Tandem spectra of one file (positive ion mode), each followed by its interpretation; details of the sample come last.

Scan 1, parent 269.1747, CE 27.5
<81.0705, 100>[C6H9+ (loss of C9H16O4)] <67.0550, 76>[C5H7+] <93.0704, 66>[C7H9+ (loss of C8H16O4)] <79.0549, 49>[C6H7+ (loss of C9H18O4)] <149.1326, 44>[C11H17+ (loss of C4H8O4)]
<269.1735, 42>[C15H25O4+ precursor] <107.0859, 40>[C8H11+ (loss of C7H14O4)] <69.0706, 32>[C5H9+] <91.0547, 31>[C7H7+ (loss of C8H18O4)] <95.0860, 31>[C7H11+ (loss of C8H14O4)]
Composition C15H25O4+; not identified further.

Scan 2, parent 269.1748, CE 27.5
<81.0705, 100>[C6H9+ (loss of C9H16O4)] <67.0550, 81>[C5H7+] <93.0704, 79>[C7H9+ (loss of C8H16O4)] <79.0549, 49>[C6H7+ (loss of C9H18O4)] <269.1743, 46>[C15H25O4+ precursor]
<149.1326, 41>[C11H17+ (loss of C4H8O4)] <57.0344, 35>[C3H5O+] <107.0859, 33>[C8H11+ (loss of C7H14O4)] <69.0706, 32>[C5H9+] <95.0860, 32>[C7H11+ (loss of C8H14O4)]
Composition C15H25O4+; not identified further.

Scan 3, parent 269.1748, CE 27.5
<81.0706, 100>[C6H9+ (loss of C9H16O4)] <67.0551, 80>[C5H7+] <93.0705, 78>[C7H9+ (loss of C8H16O4)] <269.1744, 53>[C15H25O4+ precursor] <79.0549, 43>[C6H7+ (loss of C9H18O4)]
<149.1326, 41>[C11H17+ (loss of C4H8O4)] <107.0859, 38>[C8H11+ (loss of C7H14O4)] <57.0344, 34>[C3H5O+] <91.0548, 29>[C7H7+ (loss of C8H18O4)] <69.0707, 28>[C5H9+]
Composition C15H25O4+; not identified further.

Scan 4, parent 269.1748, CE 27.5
<81.0706, 100>[C6H9+ (loss of C9H16O4)] <93.0704, 77>[C7H9+ (loss of C8H16O4)] <67.0550, 74>[C5H7+] <79.0549, 49>[C6H7+ (loss of C9H18O4)] <95.0859, 40>[C7H11+ (loss of C8H14O4)]
<149.1328, 39>[C11H17+ (loss of C4H8O4)] <107.0858, 39>[C8H11+ (loss of C7H14O4)] <57.0344, 37>[C3H5O+] <69.0706, 37>[C5H9+] <55.0551, 30>[C4H7+]
Composition C15H25O4+; not identified further.

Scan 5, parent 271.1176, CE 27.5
<137.0598, 100>[C8H9O2+ (loss of C5H10O4)] <179.0703, 13>[C10H11O3+ (loss of C3H8O3)] <215.0705, 6> <149.0231, 6>[C8H5O3+ (loss of C5H14O3)] <57.0344, 5>[C3H5O+]
<175.0755, 4>[C11H11O2+ (loss of C2H8O4)] <91.0548, 4> <107.0497, 3> <56.9656, 3> <243.0638, 3>
Likely formula C13H18O6 ([M+H]+, ion C13H19O6+).
Chance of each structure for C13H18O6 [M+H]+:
COc1cc(CCC(=O)OCC(O)CO)ccc1O (in silico): 0.10
COc1ccc(CCC(=O)OCC(O)CO)cc1O (in silico): 0.03
COc1cc(CCC(=O)OC(CO)CO)ccc1O (in silico): 0.03
something else: 0.84

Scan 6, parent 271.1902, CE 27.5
<95.0860, 100>[C7H11+ (loss of C8H16O4)] <81.0706, 88>[C6H9+ (loss of C9H18O4)] <67.0550, 57>[C5H7+] <271.1905, 54>[C15H27O4+ precursor] <55.0551, 39>[C4H7+]
<69.0706, 31>[C5H9+] <161.1326, 30>[C12H17+ (loss of C3H10O4)] <119.0858, 29>[C9H11+ (loss of C6H16O4)] <57.0344, 26>[C3H5O+] <79.0549, 24>[C6H7+ (loss of C9H20O4)]
Composition C15H27O4+; not identified further.

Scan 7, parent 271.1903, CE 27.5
<95.0861, 100>[C7H11+ (loss of C8H16O4)] <81.0706, 92>[C6H9+ (loss of C9H18O4)] <271.1904, 60>[C15H27O4+ precursor] <67.0551, 54>[C5H7+] <55.0551, 41>[C4H7+]
<69.0707, 36>[C5H9+] <161.1327, 32>[C12H17+ (loss of C3H10O4)] <57.0344, 31>[C3H5O+] <119.0859, 25>[C9H11+ (loss of C6H16O4)] <93.0704, 25>[C7H9+ (loss of C8H18O4)]
Composition C15H27O4+; not identified further.

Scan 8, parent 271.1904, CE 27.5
<95.0861, 100>[C7H11+ (loss of C8H16O4)] <81.0706, 95>[C6H9+ (loss of C9H18O4)] <271.1902, 62>[C15H27O4+ precursor] <67.0550, 59>[C5H7+] <55.0551, 41>[C4H7+]
<69.0707, 34>[C5H9+] <161.1326, 30>[C12H17+ (loss of C3H10O4)] <79.0549, 28>[C6H7+ (loss of C9H20O4)] <57.0344, 27>[C3H5O+] <83.0862, 26>[C6H11+ (loss of C9H16O4)]
Composition C15H27O4+; not identified further.

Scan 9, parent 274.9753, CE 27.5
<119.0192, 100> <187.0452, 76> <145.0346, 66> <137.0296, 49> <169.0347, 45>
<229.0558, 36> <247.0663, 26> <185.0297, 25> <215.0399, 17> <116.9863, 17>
Unknown.

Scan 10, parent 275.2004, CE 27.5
<191.1430, 100>[C13H19O+ (loss of C5H8O)] <275.2005, 46>[C18H27O2+ precursor] <135.0805, 19>[C9H11O+ (loss of C9H16O)] <111.0808, 18>[C7H11O+ (loss of C11H16O)] <123.0807, 15>[C8H11O+ (loss of C10H16O)]
<171.1167, 15>[C13H15+ (loss of C5H12O2)] <181.1225, 14>[C11H17O2+ (loss of C7H10)] <105.0702, 13>[C8H9+ (loss of C10H18O2)] <93.0704, 13>[C7H9+ (loss of C11H18O2)] <69.0707, 13>[C5H9+]
Composition C18H27O2+; not identified further.
Chance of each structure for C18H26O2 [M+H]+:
CC(=O)C=CC=C(C)C=CC12OC1(C)CCCC2(C)C: 0.36
CC(=O)CCC=C(C)C=CC1=C(C)C(=O)CCC1(C)C: 0.17
CC(=O)CCC=C(C)C=CC1C(C)=CC(=O)CC1(C)C: 0.04
CC(=O)C=CC1(C)C(C)CCC2(C)C(C)=CC(=O)CC21: 0.04
something else: 0.39

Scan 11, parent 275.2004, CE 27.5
<275.2005, 100>[C18H27O2+ precursor] <105.0702, 50>[C8H9+ (loss of C10H18O2)] <91.0548, 36>[C7H7+ (loss of C11H20O2)] <119.0857, 33>[C9H11+ (loss of C9H16O2)] <147.1168, 31>[C11H15+ (loss of C7H12O2)]
<133.1013, 25>[C10H13+ (loss of C8H14O2)] <79.0549, 15>[C6H7+ (loss of C12H20O2)] <145.1012, 14>[C11H13+ (loss of C7H14O2)] <67.0550, 14>[C5H7+] <93.0705, 13>[C7H9+ (loss of C11H18O2)]
Composition C18H27O2+; not identified further. Class: Fatty Acyls.

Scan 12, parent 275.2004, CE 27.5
<275.2004, 100>[C18H27O2+ precursor] <105.0702, 97>[C8H9+ (loss of C10H18O2)] <91.0548, 62>[C7H7+ (loss of C11H20O2)] <133.1012, 58>[C10H13+ (loss of C8H14O2)] <119.0857, 48>[C9H11+ (loss of C9H16O2)]
<81.0705, 39>[C6H9+ (loss of C12H18O2)] <93.0704, 29>[C7H9+ (loss of C11H18O2)] <67.0550, 29>[C5H7+] <79.0549, 28>[C6H7+ (loss of C12H20O2)] <147.1168, 26>[C11H15+ (loss of C7H12O2)]
Composition C18H27O2+; not identified further. Class: Fatty Acyls.

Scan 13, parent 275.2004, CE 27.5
<275.2005, 100>[C18H27O2+ precursor] <105.0702, 49>[C8H9+ (loss of C10H18O2)] <91.0547, 32>[C7H7+ (loss of C11H20O2)] <119.0857, 29>[C9H11+ (loss of C9H16O2)] <133.1012, 26>[C10H13+ (loss of C8H14O2)]
<147.1168, 18>[C11H15+ (loss of C7H12O2)] <79.0549, 15>[C6H7+ (loss of C12H20O2)] <81.0705, 15>[C6H9+ (loss of C12H18O2)] <93.0704, 15>[C7H9+ (loss of C11H18O2)] <67.0550, 14>[C5H7+]
Composition C18H27O2+; not identified further. Class: Fatty Acyls.

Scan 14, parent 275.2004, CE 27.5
<275.2006, 100>[C18H27O2+ precursor] <105.0702, 54>[C8H9+ (loss of C10H18O2)] <149.0960, 51>[C10H13O+ (loss of C8H14O)] <79.0549, 50>[C6H7+ (loss of C12H20O2)] <91.0548, 43>[C7H7+ (loss of C11H20O2)]
<67.0550, 37>[C5H7+] <107.0860, 34>[C8H11+ (loss of C10H16O2)] <133.1011, 33>[C10H13+ (loss of C8H14O2)] <119.0857, 32>[C9H11+ (loss of C9H16O2)] <107.0495, 29>[C7H7O+ (loss of C11H20O)]
Composition C18H27O2+; not identified further.

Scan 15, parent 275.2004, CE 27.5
<275.2006, 100>[C18H27O2+ precursor] <105.0702, 60>[C8H9+ (loss of C10H18O2)] <119.0858, 45>[C9H11+ (loss of C9H16O2)] <91.0548, 39>[C7H7+ (loss of C11H20O2)] <133.1013, 30>[C10H13+ (loss of C8H14O2)]
<147.1169, 27>[C11H15+ (loss of C7H12O2)] <81.0706, 21>[C6H9+ (loss of C12H18O2)] <67.0550, 19>[C5H7+] <93.0704, 19>[C7H9+ (loss of C11H18O2)] <79.0549, 18>[C6H7+ (loss of C12H20O2)]
Composition C18H27O2+; not identified further. Class: Fatty Acyls.

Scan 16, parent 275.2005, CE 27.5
<275.2005, 100>[C18H27O2+ precursor] <105.0703, 51>[C8H9+ (loss of C10H18O2)] <119.0858, 43>[C9H11+ (loss of C9H16O2)] <91.0548, 38>[C7H7+ (loss of C11H20O2)] <133.1014, 37>[C10H13+ (loss of C8H14O2)]
<67.0551, 25>[C5H7+] <81.0706, 25>[C6H9+ (loss of C12H18O2)] <79.0549, 22>[C6H7+ (loss of C12H20O2)] <93.0706, 22>[C7H9+ (loss of C11H18O2)] <131.0857, 21>[C10H11+ (loss of C8H16O2)]
Composition C18H27O2+; not identified further. Class: Fatty Acyls.

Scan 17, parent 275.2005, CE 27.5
<275.2007, 100>[C18H27O2+ precursor] <105.0704, 53>[C8H9+ (loss of C10H18O2)] <119.0858, 36>[C9H11+ (loss of C9H16O2)] <91.0548, 34>[C7H7+ (loss of C11H20O2)] <133.1013, 28>[C10H13+ (loss of C8H14O2)]
<147.1169, 26>[C11H15+ (loss of C7H12O2)] <79.0550, 15>[C6H7+ (loss of C12H20O2)] <93.0704, 14>[C7H9+ (loss of C11H18O2)] <145.1012, 14>[C11H13+ (loss of C7H14O2)] <159.1169, 13>[C12H15+ (loss of C6H12O2)]
Composition C18H27O2+; not identified further. Class: Fatty Acyls.

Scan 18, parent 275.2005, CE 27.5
<275.2004, 100>[C18H27O2+ precursor] <105.0703, 37>[C8H9+ (loss of C10H18O2)] <93.0704, 35>[C7H9+ (loss of C11H18O2)] <119.0857, 33>[C9H11+ (loss of C9H16O2)] <147.1168, 33>[C11H15+ (loss of C7H12O2)]
<91.0548, 33>[C7H7+ (loss of C11H20O2)] <81.0706, 32>[C6H9+ (loss of C12H18O2)] <133.1012, 31>[C10H13+ (loss of C8H14O2)] <95.0860, 25>[C7H11+ (loss of C11H16O2)] <67.0550, 24>[C5H7+]
Composition C18H27O2+; not identified further. Class: Fatty Acyls.

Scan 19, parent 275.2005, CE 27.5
<275.2005, 100>[C18H27O2+ precursor] <105.0703, 63>[C8H9+ (loss of C10H18O2)] <91.0548, 46>[C7H7+ (loss of C11H20O2)] <133.1013, 46>[C10H13+ (loss of C8H14O2)] <119.0858, 35>[C9H11+ (loss of C9H16O2)]
<147.1167, 23>[C11H15+ (loss of C7H12O2)] <81.0705, 19>[C6H9+ (loss of C12H18O2)] <79.0549, 17>[C6H7+ (loss of C12H20O2)] <67.0550, 17>[C5H7+] <55.0551, 16>[C4H7+]
Composition C18H27O2+; not identified further. Class: Fatty Acyls.

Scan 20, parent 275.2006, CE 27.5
<275.2007, 100>[C18H27O2+ precursor] <105.0703, 63>[C8H9+ (loss of C10H18O2)] <91.0548, 40>[C7H7+ (loss of C11H20O2)] <133.1013, 39>[C10H13+ (loss of C8H14O2)] <119.0858, 37>[C9H11+ (loss of C9H16O2)]
<147.1169, 25>[C11H15+ (loss of C7H12O2)] <121.0048, 21> <81.0706, 19>[C6H9+ (loss of C12H18O2)] <79.0550, 18>[C6H7+ (loss of C12H20O2)] <67.0551, 17>[C5H7+]
Composition C18H27O2+; not identified further. Class: Fatty Acyls.

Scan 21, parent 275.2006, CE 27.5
<275.2006, 100>[C18H27O2+ precursor] <105.0703, 50>[C8H9+ (loss of C10H18O2)] <119.0858, 39>[C9H11+ (loss of C9H16O2)] <91.0548, 38>[C7H7+ (loss of C11H20O2)] <133.1013, 25>[C10H13+ (loss of C8H14O2)]
<147.1169, 24>[C11H15+ (loss of C7H12O2)] <81.0706, 16>[C6H9+ (loss of C12H18O2)] <79.0549, 15>[C6H7+ (loss of C12H20O2)] <67.0550, 14>[C5H7+] <93.0704, 14>[C7H9+ (loss of C11H18O2)]
Composition C18H27O2+; not identified further. Class: Fatty Acyls.

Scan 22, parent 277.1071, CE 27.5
<277.1071, 100>[C15H17O5+ precursor] <143.0856, 49>[C11H11+ (loss of C4H6O5)] <213.0909, 48>[C14H13O2+ (loss of CH2O2 + H2O)] <145.0647, 44>[C10H9O+ (loss of C5H8O4)] <189.0910, 42>[C12H13O2+ (loss of C3H4O3)]
<185.0962, 41>[C13H13O+ (loss of C2H4O4)] <171.0805, 38>[C12H11O+ (loss of C3H6O4)] <159.0805, 35>[C11H11O+ (loss of C4H6O4)] <231.1011, 33>[C14H15O3+ (loss of CH2O2)] <105.0703, 33>[C8H9+ (loss of C7H8O5)]
Likely formula C15H16O5 ([M+H]+, ion C15H17O5+).

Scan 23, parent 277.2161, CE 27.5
<277.2161, 100>[C18H29O2+ precursor] <93.0704, 84>[C7H9+ (loss of C11H20O2)] <79.0549, 63>[C6H7+ (loss of C12H22O2)] <81.0705, 63>[C6H9+ (loss of C12H20O2)] <67.0550, 44>[C5H7+]
<121.1013, 42>[C9H13+ (loss of C9H16O2)] <95.0860, 41>[C7H11+ (loss of C11H18O2)] <107.0859, 41>[C8H11+ (loss of C10H18O2)] <105.0702, 38>[C8H9+ (loss of C10H20O2)] <91.0547, 37>[C7H7+ (loss of C11H22O2)]
Composition C18H29O2+; not identified further.

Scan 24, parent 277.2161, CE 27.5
<277.2163, 100>[C18H29O2+ precursor] <81.0705, 81>[C6H9+ (loss of C12H20O2)] <67.0550, 79>[C5H7+] <93.0704, 79>[C7H9+ (loss of C11H20O2)] <79.0549, 72>[C6H7+ (loss of C12H22O2)]
<81.0341, 71>[C5H5O+ (loss of C13H24O)] <235.1692, 70>[C15H23O2+ (loss of C3H6)] <95.0497, 52>[C6H7O+ (loss of C12H22O)] <69.0706, 47>[C5H9+] <151.1118, 45>[C10H15O+ (loss of C8H14O)]
Composition C18H29O2+; not identified further.

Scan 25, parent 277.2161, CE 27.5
<93.0704, 100>[C7H9+ (loss of C11H20O2)] <277.2162, 66>[C18H29O2+ precursor] <79.0549, 62>[C6H7+ (loss of C12H22O2)] <135.1169, 57>[C10H15+ (loss of C8H14O2)] <107.0859, 50>[C8H11+ (loss of C10H18O2)]
<121.1014, 38>[C9H13+ (loss of C9H16O2)] <67.0551, 34>[C5H7+] <81.0705, 30>[C6H9+ (loss of C12H20O2)] <95.0860, 27>[C7H11+ (loss of C11H18O2)] <91.0548, 26>[C7H7+ (loss of C11H22O2)]
Composition C18H29O2+; not identified further.

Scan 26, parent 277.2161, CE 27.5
<93.0704, 100>[C7H9+ (loss of C11H20O2)] <277.2163, 77>[C18H29O2+ precursor] <79.0549, 75>[C6H7+ (loss of C12H22O2)] <107.0859, 57>[C8H11+ (loss of C10H18O2)] <121.1014, 51>[C9H13+ (loss of C9H16O2)]
<135.1169, 50>[C10H15+ (loss of C8H14O2)] <81.0705, 43>[C6H9+ (loss of C12H20O2)] <67.0550, 37>[C5H7+] <95.0860, 31>[C7H11+ (loss of C11H18O2)] <91.0547, 29>[C7H7+ (loss of C11H22O2)]
Composition C18H29O2+; not identified further.

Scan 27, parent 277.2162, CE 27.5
<277.2158, 100>[C18H29O2+ precursor] <93.0705, 80>[C7H9+ (loss of C11H20O2)] <79.0549, 65>[C6H7+ (loss of C12H22O2)] <81.0706, 64>[C6H9+ (loss of C12H20O2)] <67.0551, 60>[C5H7+]
<95.0861, 52>[C7H11+ (loss of C11H18O2)] <107.0859, 49>[C8H11+ (loss of C10H18O2)] <121.1015, 37>[C9H13+ (loss of C9H16O2)] <135.1169, 36>[C10H15+ (loss of C8H14O2)] <69.0707, 33>[C5H9+]
Composition C18H29O2+; not identified further.

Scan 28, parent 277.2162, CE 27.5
<277.2163, 100>[C18H29O2+ precursor] <93.0704, 89>[C7H9+ (loss of C11H20O2)] <79.0549, 62>[C6H7+ (loss of C12H22O2)] <107.0859, 56>[C8H11+ (loss of C10H18O2)] <135.1169, 55>[C10H15+ (loss of C8H14O2)]
<81.0705, 48>[C6H9+ (loss of C12H20O2)] <67.0550, 43>[C5H7+] <121.1014, 42>[C9H13+ (loss of C9H16O2)] <95.0861, 30>[C7H11+ (loss of C11H18O2)] <91.0548, 26>[C7H7+ (loss of C11H22O2)]
Composition C18H29O2+; not identified further.

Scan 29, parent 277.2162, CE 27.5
<277.2162, 100>[C18H29O2+ precursor] <93.0704, 76>[C7H9+ (loss of C11H20O2)] <79.0549, 54>[C6H7+ (loss of C12H22O2)] <81.0706, 53>[C6H9+ (loss of C12H20O2)] <67.0550, 47>[C5H7+]
<107.0860, 37>[C8H11+ (loss of C10H18O2)] <95.0861, 32>[C7H11+ (loss of C11H18O2)] <91.0548, 31>[C7H7+ (loss of C11H22O2)] <55.0551, 26>[C4H7+] <121.1015, 25>[C9H13+ (loss of C9H16O2)]
Composition C18H29O2+; not identified further.

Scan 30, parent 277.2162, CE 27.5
<93.0704, 100>[C7H9+ (loss of C11H20O2)] <277.2163, 97>[C18H29O2+ precursor] <79.0549, 72>[C6H7+ (loss of C12H22O2)] <107.0860, 58>[C8H11+ (loss of C10H18O2)] <81.0705, 56>[C6H9+ (loss of C12H20O2)]
<135.1169, 53>[C10H15+ (loss of C8H14O2)] <67.0550, 49>[C5H7+] <121.1015, 44>[C9H13+ (loss of C9H16O2)] <95.0860, 42>[C7H11+ (loss of C11H18O2)] <91.0547, 37>[C7H7+ (loss of C11H22O2)]
Composition C18H29O2+; not identified further.

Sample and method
Study organism: Taraxacum mongolicum
Instrument: Q Exactive
Project: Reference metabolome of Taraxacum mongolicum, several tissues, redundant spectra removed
